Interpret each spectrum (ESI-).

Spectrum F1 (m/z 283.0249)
117.034:3 135.009:1 151.004:2 155.050:1 159.045:1 183.045:11[C12H7O2- (C3O4 lost)] 211.040:8[C13H7O3- (C2O3 lost)] 227.035:5[C13H7O4- (C2O2 lost)] 255.030:100 283.025:97[C15H7O6- (precursor)]
Annotation: C15H7O6-; most likely C15H8O6 as [M-H]-. No structure assigned. Collision energy 27.5.

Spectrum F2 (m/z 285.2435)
237.222:3 239.238:90[C16H31O- (CH2O2 lost)] 267.233:2 285.244:100[C17H33O3- (precursor)]
Annotation: Composition C17H33O3-; not identified further. Likely class: Fatty Acyls. Collision energy 27.5.

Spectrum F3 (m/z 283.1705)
107.050:81[C7H7O-] 134.018:1 163.113:93[C11H15O-] 268.037:5 283.171:100[C19H23O2- (precursor)]
Annotation: C19H23O2-; most likely C19H24O2 as [M-H]-. No structure assigned. Likely class: Benzene and substituted derivatives. Collision energy 27.5.
Chance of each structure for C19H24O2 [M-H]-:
- Cc1ccc(O)c(Cc2cc(C)cc(C(C)(C)C)c2O)c1 0.39
- 3-butyl-2-[(2-hydroxy-5-methylphenyl)methyl]-4-methylphenol, CCCCc1c(C)ccc(O)c1Cc1cc(C)ccc1O 0.03
- something else 0.58

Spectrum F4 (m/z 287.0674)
82.030:1 87.942:1 125.024:1 148.129:1 173.036:5[C9H5N2O2-] 183.056:12[C11H7N2O-] 215.046:36[C11H7N2O3- (C3H4O2 lost)] 225.068:1 243.077:5[C13H11N2O3- (CO2 lost)] 287.068:100[C14H11N2O5- (precursor)]
Annotation: Ion formula probably C14H11N2O5-. Collision energy 27.5.

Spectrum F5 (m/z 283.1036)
59.014:100[C2H3O2-] 71.014:44[C3H3O2-] 89.024:63[C3H5O3-] 101.024:46[C4H5O3-] 113.024:25[C5H5O3-] 119.035:20[C4H7O4-] 121.051:22[C4H9O4-] 159.015:27 268.038:21 283.104:54[C10H19O9- (precursor)]
Annotation: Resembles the [M-H]- spectrum of Trehalose (OCC1OC(OC2OC(CO)C(O)C(O)C2O)C(O)C(O)C1O, m/z 341.1089); the precursor differs by -C2H2O2. Likely C10H20O9, observed as [M-H]-. The link is tentative. Collision energy 27.5.

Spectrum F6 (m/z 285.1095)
58.030:26[C2H4NO-] 70.030:26[C3H4NO-] 96.009:49[C4H2NO2-] 113.036:36[C4H5N2O2-] 114.020:42[C4H4NO3-] 126.092:24[C7H12NO-] 131.046:76[C4H7N2O3-] 170.082:29[C8H12NO3-] 223.109:52[C11H15N2O3- (CH2O3 lost)] 285.109:100[C12H17N2O6- (precursor)]
Annotation: C12H17N2O6-; most likely C12H18N2O6 as [M-H]-. No structure assigned. Collision energy 27.5.

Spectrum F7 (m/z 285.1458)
98.025:12[C4H4NO2-] 170.119:92[C9H16NO2-] 180.139:36[C11H18NO-] 182.118:18[C10H16NO2-] 197.118:13[C11H17O3- (C2H4N2O2 lost)] 198.150:40[C11H20NO2- (C2HNO3 lost)] 224.129:47[C12H18NO3- (CH3NO2 lost)] 241.156:100[C12H21N2O3- (CO2 lost)] 250.108:15[C13H16NO4- (H2O + NH3 lost)] 285.146:70[C13H21N2O5- (precursor)]
Annotation: C13H21N2O5-; most likely C13H22N2O5 as [M-H]-. No structure assigned. Likely class: Carboxylic acids and derivatives. Collision energy 27.5.

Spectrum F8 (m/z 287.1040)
84.046:2 118.030:9[C7H4NO-] 124.077:4 200.109:14[C13H14NO- (C2HNO3 lost)] 215.083:4[C12H11N2O2- (C3H4O2 lost)] 215.119:4[C13H15N2O- (C2O3 lost)] 226.087:3 228.091:4 243.114:100[C14H15N2O2- (CO2 lost)] 287.104:28[C15H15N2O4- (precursor)]
Annotation: C15H15N2O4-; most likely C15H16N2O4 as [M-H]-. No structure assigned. Collision energy 27.5.

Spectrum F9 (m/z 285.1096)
70.030:17[C3H4NO-] 96.009:30[C4H2NO2-] 113.036:31[C4H5N2O2-] 114.020:38[C4H4NO3-] 126.093:17[C7H12NO-] 131.046:100[C4H7N2O3-] 170.082:32[C8H12NO3-] 203.083:24[C11H11N2O2- (CH6O4 lost)] 223.109:30[C11H15N2O3- (CH2O3 lost)] 285.110:66[C12H17N2O6- (precursor)]
Annotation: C12H17N2O6-; most likely C12H18N2O6 as [M-H]-. No structure assigned. Collision energy 27.5.

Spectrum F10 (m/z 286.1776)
73.041:10[C2H5N2O-] 99.009:4[C4H3O3-] 118.051:4[C4H8NO3-] 125.072:4[C6H9N2O-] 130.087:65[C6H12NO2-] 155.083:14[C7H11N2O2-] 167.119:8[C9H15N2O-] 185.166:58[C10H21N2O-] 242.187:14[C12H24N3O2- (CO2 lost)] 286.177:100[C13H24N3O4- (precursor)]
Annotation: Composition C13H24N3O4-; not identified further. Collision energy 27.5.

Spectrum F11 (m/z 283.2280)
127.113:1[C8H15O-] 129.008:1 155.108:19[C9H15O2-] 171.103:1 190.774:1 222.175:1 265.192:1 265.218:21[C17H29O2- (H2O lost)] 268.037:1 283.228:100[C17H31O3- (precursor)]
Annotation: C17H31O3-; most likely C17H32O3 as [M-H]-. No structure assigned. Collision energy 27.5.

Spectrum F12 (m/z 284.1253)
113.072:21[C5H9N2O-] 127.051:17[C5H7N2O2-] 145.062:8[C5H9N2O3-] 180.114:75[C9H14N3O-] 198.125:90[C9H16N3O2- (C3H2O3 lost)] 224.104:17[C10H14N3O3- (C2H4O2 lost)] 242.115:6[C10H16N3O4- (C2H2O lost)] 266.115:35[C12H16N3O4- (H2O lost)] 269.041:6 284.125:100[C12H18N3O5- (precursor)]
Annotation: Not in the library, but it fragments like Pro-Gln (NC(=O)CCC(NC(=O)C1CCCN1)C(=O)O) offset by +42.0106 = +C2H2O. Formula C12H19N3O5, [M-H]-. Probably an acetyl group added; the site is not known. The formula is firmer than the structure. Collision energy 27.5.

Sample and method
Source given for the study: Astragalus membranaceus
Mass spectrometer: Q Exactive
Dataset: Reference metabolome of Astragalus membranaceus, several tissues, redundant spectra removed
